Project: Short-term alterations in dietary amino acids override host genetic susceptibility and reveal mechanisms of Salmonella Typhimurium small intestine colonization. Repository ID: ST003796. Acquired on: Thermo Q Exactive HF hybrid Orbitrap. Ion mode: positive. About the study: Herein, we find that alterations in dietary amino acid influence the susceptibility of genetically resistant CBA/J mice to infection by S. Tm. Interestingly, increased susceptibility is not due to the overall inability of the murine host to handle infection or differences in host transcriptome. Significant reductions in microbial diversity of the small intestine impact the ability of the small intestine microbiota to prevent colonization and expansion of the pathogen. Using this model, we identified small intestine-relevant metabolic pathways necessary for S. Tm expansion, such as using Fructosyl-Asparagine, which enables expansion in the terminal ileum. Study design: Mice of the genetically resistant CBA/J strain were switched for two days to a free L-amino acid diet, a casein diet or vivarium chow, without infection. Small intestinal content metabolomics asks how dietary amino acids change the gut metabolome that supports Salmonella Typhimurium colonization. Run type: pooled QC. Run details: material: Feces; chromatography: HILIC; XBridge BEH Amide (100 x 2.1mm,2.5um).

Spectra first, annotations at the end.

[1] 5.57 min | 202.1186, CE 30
70.065 | 46 (C4H8N+ loss of C4H8N2O3) / 71.049 | 19 (C4H7O+ loss of C4H9N3O2) / 71.060 | 28 (C3H7N2+ loss of C5H9NO3) / 88.076 | 10 (C4H10NO+ loss of C4H6N2O2) / 88.087 | 4 (C3H10N3+ loss of C5H6O3) / 102.092 | 13 (C5H12NO+ loss of C3H4N2O2) / 140.119 | 5 / 158.130 | 9 (C7H16N3O+ loss of CO2) / 160.080 | 4 / 170.092 | 20 (C7H12N3O2+ loss of CH4O) / 190.835 | 4 / 202.119 | 100 (C8H16N3O3+ precursor)
[2] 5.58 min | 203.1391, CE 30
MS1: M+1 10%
69.070 | 4 (C5H9+ loss of C4H10N2O3) / 72.045 | 2 / 86.097 | 84 (C5H12N+ loss of C4H7NO3) / 100.076 | 100 (C5H10NO+ loss of C4H9NO2) / 112.112 | 2 / 125.107 | 4 / 126.091 | 10 (C7H12NO+ loss of C2H7NO2) / 129.139 | 3 / 132.102 | 2 / 143.118 | 3 / 185.129 | 4 (C9H17N2O2+ loss of H2O) / 186.113 | 4 / 203.139 | 47 (C9H19N2O3+ precursor)
[3] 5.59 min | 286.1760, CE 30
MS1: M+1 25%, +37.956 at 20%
70.065 | 100 (C4H8N+) / 86.097 | 17 (C5H12N+) / 116.071 | 63 (C5H10NO2+ loss of C8H14N2O2) / 127.087 | 43 (C6H11N2O+ loss of C7H13NO3) / 141.102 | 11 (C7H13N2O+ loss of C6H11NO3) / 143.118 | 25 (C7H15N2O+ loss of C6H9NO3) / 155.082 | 33 (C7H11N2O2+ loss of C6H13NO2) / 169.097 | 16 (C8H13N2O2+ loss of C5H11NO2) / 171.113 | 6 (C8H15N2O2+ loss of C5H9NO2) / 173.092 | 3 / 181.117 | 3 / 183.150 | 3 / 187.107 | 3 / 189.123 | 4 / 210.786 | 3 / 215.140 | 6 (C10H19N2O3+ loss of C3H5NO) / 229.155 | 13 (C11H21N2O3+ loss of C2H3NO) / 240.169 | 2 / 269.150 | 3
[4] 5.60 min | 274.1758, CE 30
55.054 | 2 / 72.081 | 43 (C4H10N+) / 86.097 | 43 (C5H12N+ loss of C7H12N2O4) / 114.066 | 3 / 115.086 | 15 (C5H11N2O+ loss of C7H13NO3) / 118.086 | 4 (C5H12NO2+ loss of C7H12N2O2) / 129.102 | 6 (C6H13N2O+ loss of C6H11NO3) / 132.102 | 11 (C6H14NO2+ loss of C6H10N2O2) / 143.082 | 15 (C6H11N2O2+ loss of C6H13NO2) / 156.042 | 100 (C7H8O4+•) / 157.046 | 92 / 157.097 | 10 (C7H13N2O2+ loss of C5H11NO2) / 157.134 | 44 (C8H17N2O+ loss of C4H7NO3) / 158.041 | 4 / 175.108 | 12 (C7H15N2O3+ loss of C5H9NO) / 185.129 | 18 (C9H17N2O2+ loss of C3H7NO2) / 203.140 | 6 (C9H19N2O3+ loss of C3H5NO) / 274.177 | 3 (C12H24N3O4+ precursor)
[5] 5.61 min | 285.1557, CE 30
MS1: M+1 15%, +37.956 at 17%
58.065 | 7 (C3H8N+) / 70.065 | 11 (C4H8N+) / 72.080 | 1 / 116.071 | 6 (C5H10NO2+ loss of C7H11N3O2) / 128.082 | 8 (C5H10N3O+ loss of C7H11NO3) / 152.118 | 2 (C8H14N3+ loss of C4H7NO4) / 158.081 | 3 (C7H12NO3+ loss of C5H9N3O) / 180.113 | 29 (C9H14N3O+ loss of C3H7NO3) / 182.129 | 2 (C9H16N3O+ loss of C3H5NO3) / 198.124 | 4 (C9H16N3O2+ loss of C3H5NO2) / 226.118 | 2 (C10H16N3O3+ loss of C2H5NO) / 243.145 | 16 (C10H19N4O3+ loss of C2H2O) / 266.059 | 1 / 267.144 | 6 / 274.177 | 1 / 285.156 | 100 (C12H21N4O4+ precursor)
[6] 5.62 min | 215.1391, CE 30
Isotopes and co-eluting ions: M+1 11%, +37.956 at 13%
55.054 | 5 (C4H7+ loss of C6H12N2O3) / 70.065 | 19 (C4H8N+ pyrrolinium (proline/pyrrolidine immonium)) / 72.081 | 59 (C4H10N+ valine immonium) / 86.097 | 4 (C5H12N+ loss of C5H7NO3) / 116.071 | 100 (C5H10NO2+ from *N1CCCC1C(=O)O) / 187.123 | 3 / 187.145 | 3 / 215.139 | 21 (C10H19N2O3+ precursor)
[7] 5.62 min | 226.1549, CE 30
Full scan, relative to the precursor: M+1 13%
70.065 | 6 (C4H8N+ loss of C7H12N2O2) / 84.081 | 7 (C5H10N+ loss of C6H10N2O2) / 110.071 | 5 (C5H8N3+ loss of C6H12O2) / 125.071 | 13 (C6H9N2O+ loss of C5H11NO) / 180.077 | 4 / 181.133 | 5 (C10H17N2O+ loss of CH3NO) / 209.129 | 100 (C11H17N2O2+ loss of NH3) / 226.155 | 84 (C11H20N3O2+ precursor)
[8] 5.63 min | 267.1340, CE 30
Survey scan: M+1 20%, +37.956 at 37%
56.050 | 13 (C3H6N+) / 58.065 | 3 (C3H8N+) / 74.060 | 100 (C3H8NO+ loss of C10H11NO3) / 84.045 | 3 (C4H6NO+ loss of C9H13NO3) / 120.081 | 31 (C8H10N+ phenylalanine immonium) / 166.086 | 59 (C9H12NO2+ from *NC(Cc1ccccc1)C(=O)O) / 203.118 | 2 (C12H15N2O+ loss of CH2O2 + H2O) / 208.116 | 2 / 221.129 | 11 (C12H17N2O2+ loss of CH2O2) / 249.123 | 9 (C13H17N2O3+ loss of H2O) / 267.134 | 38 (C13H19N2O4+ precursor)

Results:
1 (202.1186): Composition C8H16N3O3+; not identified further. Estimated probability 1.00.
2 (203.1391): Composition C9H19N2O3+; not identified further. Estimated probability 0.99.
Chance of each structure for C9H18N2O3 [M+H]+: 21% N-Acetylisoputreanine, CC(=O)NCCCNCCCC(=O)O; 79% other
3 (286.1760): Ion C13H24N3O4+, likely [M+H]+ of C13H23N3O4; structure open.
Chance of each structure for C13H23N3O4 [M+H]+: 15% Gly-Pro-Ile, CCC(C)C(NC(=O)C1CCCN1C(=O)CN)C(=O)O; 10% Gly-Pro-Leu, CC(C)CC(NC(=O)C1CCCN1C(=O)CN)C(=O)O; 75% other
4 (274.1758): Composition C12H24N3O4+; not identified further. This ion alone may not settle the call. Estimated probability 0.90.
5 (285.1557): Ion C12H21N4O4+, likely [M+H]+ of C12H20N4O4; structure open. Likely class: Carboxylic acids and derivatives.
Chance of each structure for C12H20N4O4 [M+H]+: 13% CC(=O)NC(CCCN=C1NC(=O)C(C)N1C)C(=O)O (in silico); 87% other
6 (215.1391): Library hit: Valylproline; C10H18N2O3; [M+H]+; O=C(O)C1CCCN1C(=O)C(N)C(C)C.
7 (226.1549): Ion C11H20N3O2+, likely [M+H]+ of C11H19N3O2; structure open.
Chance of each structure for C11H19N3O2 [M+H]+: 30% NCCCCC1NC(=O)C2CCCN2C1=O; 70% other
8 (267.1340): Putatively H-Thr-Phe-OH (C13H18N2O4, [M+H]+): c1cccc(CC(NC(=O)C(N)C(C)O)C(=O)O)c1
